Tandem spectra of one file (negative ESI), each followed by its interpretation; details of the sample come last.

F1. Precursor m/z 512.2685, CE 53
**strong, over 50%** 79.9578
**medium, 10 to 50%** 80.9656 [HO3S-]; 106.9822
**weak, up to 10%** 57.0327; 96.9612 [HO4S-]; 124.0089
ID: C26H42NO7S-; most likely C26H43NO7S as [M-H]-. No structure assigned. Class: Steroids and steroid derivatives. Estimated probability 0.99. RT 1.0 min.
Ranked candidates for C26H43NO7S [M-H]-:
  CC(C=CC(=O)NCCS(=O)(=O)O)C1CCC2C3C(O)C(O)C4CC(O)CCC4(C)C3CCC12C 0.09
  CC(CCC(=O)NCCS(=O)(=O)O)C1CCC2C3C(O)C=C4CC(O)CCC4(C)C3CC(O)C12C (in silico) 0.04
  not listed 0.87

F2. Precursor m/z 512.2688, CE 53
**strong, over 50%** 79.9577; 81.9536
**medium, 10 to 50%** 80.9656 [HO3S-]; 82.9615
**weak, up to 10%** 91.9892; 106.9821; 108.9781 [CHO6-]; 124.0085 [C2H6NO3S-]; 126.0046 [CH4NO6-]
ID: C26H42NO7S-; most likely C26H43NO7S as [M-H]-. No structure assigned. Class: Steroids and steroid derivatives. Estimated probability 0.92. RT 1.1 min.
Ranked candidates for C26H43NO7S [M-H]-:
  CC(C=CC(=O)NCCS(=O)(=O)O)C1CCC2C3C(O)C(O)C4CC(O)CCC4(C)C3CCC12C 0.15
  CC(CCC(=O)NCCS(=O)(=O)O)C1CCC2C3C(O)C=C4CC(O)CCC4(C)C3CC(O)C12C (in silico) 0.03
  not listed 0.82

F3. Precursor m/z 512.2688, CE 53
**strong, over 50%** 79.9577; 81.9536
**medium, 10 to 50%** 80.9656 [HO3S-]; 81.9621; 82.9614; 108.9780 [CHO6-]
**weak, up to 10%** 80.9574; 106.9822
ID: C26H42NO7S-; most likely C26H43NO7S as [M-H]-. No structure assigned. Class: Steroids and steroid derivatives. Estimated probability 0.92. RT 1.1 min.
Ranked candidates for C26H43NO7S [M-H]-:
  CC(C=CC(=O)NCCS(=O)(=O)O)C1CCC2C3C(O)C(O)C4CC(O)CCC4(C)C3CCC12C 0.15
  CC(CCC(=O)NCCS(=O)(=O)O)C1CCC2C3C(O)C=C4CC(O)CCC4(C)C3CC(O)C12C (in silico) 0.03
  not listed 0.82

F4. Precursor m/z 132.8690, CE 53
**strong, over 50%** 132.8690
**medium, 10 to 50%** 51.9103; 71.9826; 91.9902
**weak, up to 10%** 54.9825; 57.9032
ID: Not annotated. RT 1.1 min.

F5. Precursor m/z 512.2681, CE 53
**strong, over 50%** 79.9577
**medium, 10 to 50%** 80.9656 [HO3S-]; 81.9535
**weak, up to 10%** 91.9904; 106.9820
ID: C26H42NO7S-; most likely C26H43NO7S as [M-H]-. No structure assigned. Class: Steroids and steroid derivatives. Estimated probability 0.90. RT 1.3 min.
Ranked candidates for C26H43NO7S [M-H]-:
  CC(C=CC(=O)NCCS(=O)(=O)O)C1CCC2C3C(O)C(O)C4CC(O)CCC4(C)C3CCC12C 0.15
  CC(CCC(=O)NCCS(=O)(=O)O)C1CCC2C3C(O)C=C4CC(O)CCC4(C)C3CC(O)C12C (in silico) 0.03
  not listed 0.82

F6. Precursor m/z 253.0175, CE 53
**strong, over 50%** 79.9577
**medium, 10 to 50%** 80.9655 [HO3S- (loss of C11H8O2)]; 253.0183 [C11H9O5S- (precursor)]
**weak, up to 10%** 91.9885; 91.9937
ID: C11H9O5S-; most likely C11H10O5S as [M-H]-. No structure assigned. Estimated probability 0.97. RT 2.0 min.
Ranked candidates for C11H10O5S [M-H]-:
  menadione sulfonic acid, CC1(S(=O)(=O)O)CC(=O)c2ccccc2C1=O 0.21
  not listed 0.79

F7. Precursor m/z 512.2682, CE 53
**strong, over 50%** 79.9577; 512.2689 [C26H42NO7S- (precursor)]
**medium, 10 to 50%** 80.9656 [HO3S-]
**weak, up to 10%** 106.9820; 124.0083 [C2H6NO3S-]
ID: C26H42NO7S-; most likely C26H43NO7S as [M-H]-. No structure assigned. Class: Steroids and steroid derivatives. Estimated probability 0.99. RT 2.3 min.
Ranked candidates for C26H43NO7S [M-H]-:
  CC(C=CC(=O)NCCS(=O)(=O)O)C1CCC2C3C(O)C(O)C4CC(O)CCC4(C)C3CCC12C 0.09
  CC(CCC(=O)NCCS(=O)(=O)O)C1CCC2C3C(O)C=C4CC(O)CCC4(C)C3CC(O)C12C (in silico) 0.04
  not listed 0.87

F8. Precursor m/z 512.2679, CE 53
**strong, over 50%** 79.9577
**medium, 10 to 50%** 80.9656 [HO3S-]; 81.9536; 106.9821
**weak, up to 10%** 91.9903; 96.9613; 124.0089
ID: C26H42NO7S-; most likely C26H43NO7S as [M-H]-. No structure assigned. Class: Steroids and steroid derivatives. Estimated probability 0.97. RT 2.4 min.
Ranked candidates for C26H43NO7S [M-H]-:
  CC(C=CC(=O)NCCS(=O)(=O)O)C1CCC2C3C(O)C(O)C4CC(O)CCC4(C)C3CCC12C 0.09
  CC(CCC(=O)NCCS(=O)(=O)O)C1CCC2C3C(O)C=C4CC(O)CCC4(C)C3CC(O)C12C (in silico) 0.04
  not listed 0.87

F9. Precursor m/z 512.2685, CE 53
**strong, over 50%** 79.9578
**medium, 10 to 50%** 80.9656 [HO3S-]
**weak, up to 10%** 106.9822; 124.0088
ID: C26H42NO7S-; most likely C26H43NO7S as [M-H]-. No structure assigned. Class: Steroids and steroid derivatives. Estimated probability 0.99. RT 2.9 min.
Ranked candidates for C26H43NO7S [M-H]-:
  CC(C=CC(=O)NCCS(=O)(=O)O)C1CCC2C3C(O)C(O)C4CC(O)CCC4(C)C3CCC12C 0.09
  CC(CCC(=O)NCCS(=O)(=O)O)C1CCC2C3C(O)C=C4CC(O)CCC4(C)C3CC(O)C12C (in silico) 0.04
  not listed 0.87

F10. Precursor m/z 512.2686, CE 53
**strong, over 50%** 79.9577; 512.2696 [C26H42NO7S- (precursor)]
**medium, 10 to 50%** 80.9656 [HO3S-]; 106.9821
**weak, up to 10%** 56.9213; 124.0088
ID: C26H42NO7S-; most likely C26H43NO7S as [M-H]-. No structure assigned. Class: Steroids and steroid derivatives. Estimated probability 0.99. RT 3.0 min.
Ranked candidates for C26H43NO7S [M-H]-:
  CC(C=CC(=O)NCCS(=O)(=O)O)C1CCC2C3C(O)C(O)C4CC(O)CCC4(C)C3CCC12C 0.09
  CC(CCC(=O)NCCS(=O)(=O)O)C1CCC2C3C(O)C=C4CC(O)CCC4(C)C3CC(O)C12C (in silico) 0.04
  not listed 0.87

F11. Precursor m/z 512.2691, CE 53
**strong, over 50%** 79.9578; 81.9537
**medium, 10 to 50%** 80.9656 [HO3S-]; 82.9615
**weak, up to 10%** 106.9821; 108.9782 [CHO6-]; 126.0047 [CH4NO6-]
ID: C26H42NO7S-; most likely C26H43NO7S as [M-H]-. No structure assigned. Class: Steroids and steroid derivatives. Estimated probability 0.92. RT 3.0 min.
Ranked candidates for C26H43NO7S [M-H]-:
  CC(C=CC(=O)NCCS(=O)(=O)O)C1CCC2C3C(O)C(O)C4CC(O)CCC4(C)C3CCC12C 0.15
  CC(CCC(=O)NCCS(=O)(=O)O)C1CCC2C3C(O)C=C4CC(O)CCC4(C)C3CC(O)C12C (in silico) 0.03
  not listed 0.82

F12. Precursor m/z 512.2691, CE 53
**strong, over 50%** 79.9578; 81.9537
**medium, 10 to 50%** 80.9657 [HO3S-]; 81.9613; 82.9615
**weak, up to 10%** 80.9573; 106.9821; 108.9778 [CHO6-]; 124.0089; 126.0045 [CH4NO6-]
ID: C26H42NO7S-; most likely C26H43NO7S as [M-H]-. No structure assigned. Class: Steroids and steroid derivatives. Estimated probability 0.92. RT 3.0 min.
Ranked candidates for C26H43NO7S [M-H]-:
  CC(C=CC(=O)NCCS(=O)(=O)O)C1CCC2C3C(O)C(O)C4CC(O)CCC4(C)C3CCC12C 0.15
  CC(CCC(=O)NCCS(=O)(=O)O)C1CCC2C3C(O)C=C4CC(O)CCC4(C)C3CC(O)C12C (in silico) 0.03
  not listed 0.82

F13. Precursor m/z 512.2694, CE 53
**strong, over 50%** 79.9577
**medium, 10 to 50%** 80.9656 [HO3S-]; 106.9821
**weak, up to 10%** 57.0327; 124.0088
ID: C26H42NO7S-; most likely C26H43NO7S as [M-H]-. No structure assigned. Class: Steroids and steroid derivatives. Estimated probability 0.99. RT 3.3 min.
Ranked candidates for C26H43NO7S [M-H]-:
  CC(C=CC(=O)NCCS(=O)(=O)O)C1CCC2C3C(O)C(O)C4CC(O)CCC4(C)C3CCC12C 0.09
  CC(CCC(=O)NCCS(=O)(=O)O)C1CCC2C3C(O)C=C4CC(O)CCC4(C)C3CC(O)C12C (in silico) 0.04
  not listed 0.87

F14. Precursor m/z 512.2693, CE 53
**strong, over 50%** 79.9579; 512.2692 [C26H42NO7S- (precursor)]
**medium, 10 to 50%** 80.9657 [HO3S-]; 106.9822
**weak, up to 10%** 56.9212; 124.0088
ID: C26H42NO7S-; most likely C26H43NO7S as [M-H]-. No structure assigned. Class: Steroids and steroid derivatives. Estimated probability 0.99. RT 3.4 min.
Ranked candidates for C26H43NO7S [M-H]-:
  CC(C=CC(=O)NCCS(=O)(=O)O)C1CCC2C3C(O)C(O)C4CC(O)CCC4(C)C3CCC12C 0.09
  CC(CCC(=O)NCCS(=O)(=O)O)C1CCC2C3C(O)C=C4CC(O)CCC4(C)C3CC(O)C12C (in silico) 0.04
  not listed 0.87

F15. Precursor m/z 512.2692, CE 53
**strong, over 50%** 79.9578; 81.9536
**medium, 10 to 50%** 80.9657 [HO3S-]; 81.9613; 82.9615
**weak, up to 10%** 80.9577; 106.9821; 108.9781 [CHO6-]; 124.0092; 126.0047 [CH4NO6-]
ID: C26H42NO7S-; most likely C26H43NO7S as [M-H]-. No structure assigned. Class: Steroids and steroid derivatives. Estimated probability 0.92. RT 3.5 min.
Ranked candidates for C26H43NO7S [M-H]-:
  CC(C=CC(=O)NCCS(=O)(=O)O)C1CCC2C3C(O)C(O)C4CC(O)CCC4(C)C3CCC12C 0.15
  CC(CCC(=O)NCCS(=O)(=O)O)C1CCC2C3C(O)C=C4CC(O)CCC4(C)C3CC(O)C12C (in silico) 0.03
  not listed 0.82

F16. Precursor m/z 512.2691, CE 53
**strong, over 50%** 79.9578; 81.9537
**medium, 10 to 50%** 80.9657 [HO3S-]; 81.9611; 82.9614
**weak, up to 10%** 80.9575; 106.9822; 108.9782 [CHO6-]
ID: C26H42NO7S-; most likely C26H43NO7S as [M-H]-. No structure assigned. Class: Steroids and steroid derivatives. Estimated probability 0.92. RT 3.5 min.
Ranked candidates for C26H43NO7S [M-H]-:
  CC(C=CC(=O)NCCS(=O)(=O)O)C1CCC2C3C(O)C(O)C4CC(O)CCC4(C)C3CCC12C 0.15
  CC(CCC(=O)NCCS(=O)(=O)O)C1CCC2C3C(O)C=C4CC(O)CCC4(C)C3CC(O)C12C (in silico) 0.03
  not listed 0.82

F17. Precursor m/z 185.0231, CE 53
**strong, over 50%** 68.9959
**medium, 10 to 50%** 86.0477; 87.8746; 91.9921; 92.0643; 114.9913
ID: No confident match or formula. RT 3.5 min.

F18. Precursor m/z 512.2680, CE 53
**strong, over 50%** 79.9578; 512.2689 [C26H42NO7S- (precursor)]
**medium, 10 to 50%** 80.9657 [HO3S-]; 106.9822
**weak, up to 10%** 56.9213; 124.0088
ID: C26H42NO7S-; most likely C26H43NO7S as [M-H]-. No structure assigned. Class: Steroids and steroid derivatives. Estimated probability 0.99. RT 3.6 min.
Ranked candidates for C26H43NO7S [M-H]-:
  CC(C=CC(=O)NCCS(=O)(=O)O)C1CCC2C3C(O)C(O)C4CC(O)CCC4(C)C3CCC12C 0.09
  CC(CCC(=O)NCCS(=O)(=O)O)C1CCC2C3C(O)C=C4CC(O)CCC4(C)C3CC(O)C12C (in silico) 0.04
  not listed 0.87

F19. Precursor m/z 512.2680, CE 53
**strong, over 50%** 79.9578
**medium, 10 to 50%** 80.9657 [HO3S-]
**weak, up to 10%** 57.0326; 106.9822; 124.0087
ID: C26H42NO7S-; most likely C26H43NO7S as [M-H]-. No structure assigned. Class: Steroids and steroid derivatives. Estimated probability 0.98. RT 3.7 min.
Ranked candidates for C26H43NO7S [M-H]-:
  CC(C=CC(=O)NCCS(=O)(=O)O)C1CCC2C3C(O)C(O)C4CC(O)CCC4(C)C3CCC12C 0.09
  CC(CCC(=O)NCCS(=O)(=O)O)C1CCC2C3C(O)C=C4CC(O)CCC4(C)C3CC(O)C12C (in silico) 0.04
  not listed 0.87

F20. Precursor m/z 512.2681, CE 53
**strong, over 50%** 79.9577; 512.2689 [C26H42NO7S- (precursor)]
**medium, 10 to 50%** 80.9656 [HO3S-]
**weak, up to 10%** 56.9213; 106.9821; 124.0085 [C2H6NO3S-]
ID: C26H42NO7S-; most likely C26H43NO7S as [M-H]-. No structure assigned. Class: Steroids and steroid derivatives. Estimated probability 0.99. RT 4.0 min.
Ranked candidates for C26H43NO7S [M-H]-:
  CC(C=CC(=O)NCCS(=O)(=O)O)C1CCC2C3C(O)C(O)C4CC(O)CCC4(C)C3CCC12C 0.09
  CC(CCC(=O)NCCS(=O)(=O)O)C1CCC2C3C(O)C=C4CC(O)CCC4(C)C3CC(O)C12C (in silico) 0.04
  not listed 0.87

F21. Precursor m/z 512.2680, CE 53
**strong, over 50%** 79.9577
**medium, 10 to 50%** 80.9656 [HO3S-]
**weak, up to 10%** 106.9821
ID: C26H42NO7S-; most likely C26H43NO7S as [M-H]-. No structure assigned. Class: Steroids and steroid derivatives. Estimated probability 0.98. RT 4.1 min.
Ranked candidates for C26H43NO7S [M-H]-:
  CC(C=CC(=O)NCCS(=O)(=O)O)C1CCC2C3C(O)C(O)C4CC(O)CCC4(C)C3CCC12C 0.09
  CC(CCC(=O)NCCS(=O)(=O)O)C1CCC2C3C(O)C=C4CC(O)CCC4(C)C3CC(O)C12C (in silico) 0.04
  not listed 0.87

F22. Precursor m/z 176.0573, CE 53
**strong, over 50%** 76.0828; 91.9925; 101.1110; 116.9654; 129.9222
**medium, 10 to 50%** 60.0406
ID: Not annotated. RT 4.1 min.

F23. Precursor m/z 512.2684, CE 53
**strong, over 50%** 79.9577; 81.9536
**medium, 10 to 50%** 80.9656 [HO3S-]; 106.9822
**weak, up to 10%** 82.9615; 91.9887; 91.9942
ID: C26H42NO7S-; most likely C26H43NO7S as [M-H]-. No structure assigned. Class: Steroids and steroid derivatives. Estimated probability 0.92. RT 4.2 min.
Ranked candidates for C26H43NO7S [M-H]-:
  CC(C=CC(=O)NCCS(=O)(=O)O)C1CCC2C3C(O)C(O)C4CC(O)CCC4(C)C3CCC12C 0.15
  CC(CCC(=O)NCCS(=O)(=O)O)C1CCC2C3C(O)C=C4CC(O)CCC4(C)C3CC(O)C12C (in silico) 0.03
  not listed 0.82

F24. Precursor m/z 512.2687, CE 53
**strong, over 50%** 79.9577; 81.9536
**medium, 10 to 50%** 80.9657 [HO3S-]
**weak, up to 10%** 82.9616; 106.9822; 108.9781 [CHO6-]
ID: C26H42NO7S-; most likely C26H43NO7S as [M-H]-. No structure assigned. Class: Steroids and steroid derivatives. Estimated probability 0.92. RT 4.3 min.
Ranked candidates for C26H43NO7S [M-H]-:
  CC(C=CC(=O)NCCS(=O)(=O)O)C1CCC2C3C(O)C(O)C4CC(O)CCC4(C)C3CCC12C 0.15
  CC(CCC(=O)NCCS(=O)(=O)O)C1CCC2C3C(O)C=C4CC(O)CCC4(C)C3CC(O)C12C (in silico) 0.03
  not listed 0.82

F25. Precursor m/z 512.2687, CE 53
**strong, over 50%** 79.9577; 81.9536
**medium, 10 to 50%** 80.9656 [HO3S-]; 82.9614
**weak, up to 10%** 81.9621; 91.9919; 106.9822; 108.9782 [CHO6-]
ID: C26H42NO7S-; most likely C26H43NO7S as [M-H]-. No structure assigned. Class: Steroids and steroid derivatives. Estimated probability 0.92. RT 4.3 min.
Ranked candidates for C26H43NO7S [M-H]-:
  CC(C=CC(=O)NCCS(=O)(=O)O)C1CCC2C3C(O)C(O)C4CC(O)CCC4(C)C3CCC12C 0.15
  CC(CCC(=O)NCCS(=O)(=O)O)C1CCC2C3C(O)C=C4CC(O)CCC4(C)C3CC(O)C12C (in silico) 0.03
  not listed 0.82

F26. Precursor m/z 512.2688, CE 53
**strong, over 50%** 79.9578; 81.9537
**medium, 10 to 50%** 80.9657 [HO3S-]; 82.9614
**weak, up to 10%** 81.9612; 106.9822; 108.9780 [CHO6-]; 124.0088; 126.0042 [CH4NO6-]
ID: C26H42NO7S-; most likely C26H43NO7S as [M-H]-. No structure assigned. Class: Steroids and steroid derivatives. Estimated probability 0.92. RT 4.3 min.
Ranked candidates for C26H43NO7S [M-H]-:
  CC(C=CC(=O)NCCS(=O)(=O)O)C1CCC2C3C(O)C(O)C4CC(O)CCC4(C)C3CCC12C 0.15
  CC(CCC(=O)NCCS(=O)(=O)O)C1CCC2C3C(O)C=C4CC(O)CCC4(C)C3CC(O)C12C (in silico) 0.03
  not listed 0.82

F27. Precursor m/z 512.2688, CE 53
**strong, over 50%** 79.9577; 512.2693 [C26H42NO7S- (precursor)]
**medium, 10 to 50%** 80.9656 [HO3S-]; 106.9821
**weak, up to 10%** 56.9212; 124.0087
ID: C26H42NO7S-; most likely C26H43NO7S as [M-H]-. No structure assigned. Class: Steroids and steroid derivatives. Estimated probability 0.99. RT 4.4 min.
Ranked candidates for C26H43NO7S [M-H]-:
  CC(C=CC(=O)NCCS(=O)(=O)O)C1CCC2C3C(O)C(O)C4CC(O)CCC4(C)C3CCC12C 0.09
  CC(CCC(=O)NCCS(=O)(=O)O)C1CCC2C3C(O)C=C4CC(O)CCC4(C)C3CC(O)C12C (in silico) 0.04
  not listed 0.87

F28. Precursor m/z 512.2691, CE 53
**strong, over 50%** 79.9578
**medium, 10 to 50%** 80.9657 [HO3S-]
**weak, up to 10%** 57.0327; 106.9822; 124.0089
ID: C26H42NO7S-; most likely C26H43NO7S as [M-H]-. No structure assigned. Class: Steroids and steroid derivatives. Estimated probability 0.99. RT 4.4 min.
Ranked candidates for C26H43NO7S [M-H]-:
  CC(C=CC(=O)NCCS(=O)(=O)O)C1CCC2C3C(O)C(O)C4CC(O)CCC4(C)C3CCC12C 0.09
  CC(CCC(=O)NCCS(=O)(=O)O)C1CCC2C3C(O)C=C4CC(O)CCC4(C)C3CC(O)C12C (in silico) 0.04
  not listed 0.87

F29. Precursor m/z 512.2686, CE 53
**strong, over 50%** 79.9577
**medium, 10 to 50%** 80.9657 [HO3S-]; 81.9536; 106.9821
**weak, up to 10%** 124.0088
ID: C26H42NO7S-; most likely C26H43NO7S as [M-H]-. No structure assigned. Class: Steroids and steroid derivatives. Estimated probability 0.92. RT 4.6 min.
Ranked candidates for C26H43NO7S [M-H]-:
  CC(C=CC(=O)NCCS(=O)(=O)O)C1CCC2C3C(O)C(O)C4CC(O)CCC4(C)C3CCC12C 0.15
  CC(CCC(=O)NCCS(=O)(=O)O)C1CCC2C3C(O)C=C4CC(O)CCC4(C)C3CC(O)C12C (in silico) 0.03
  not listed 0.82

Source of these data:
Organism or sample type: Mus musculus
MS platform: Thermo Q Exactive Orbitrap
Preparation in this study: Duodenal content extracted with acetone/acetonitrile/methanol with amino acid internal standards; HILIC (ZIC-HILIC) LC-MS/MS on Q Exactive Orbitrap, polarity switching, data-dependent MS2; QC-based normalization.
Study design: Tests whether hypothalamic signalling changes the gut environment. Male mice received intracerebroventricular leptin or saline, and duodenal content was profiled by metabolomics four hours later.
Sample: material: duodenum intestinal content; time: 4 h after injection; treatment: vehicle (saline); chromatography: HILIC; Merck SeQuant ZIC-HILIC (150 x 2.1 mm, 5 µm)
Data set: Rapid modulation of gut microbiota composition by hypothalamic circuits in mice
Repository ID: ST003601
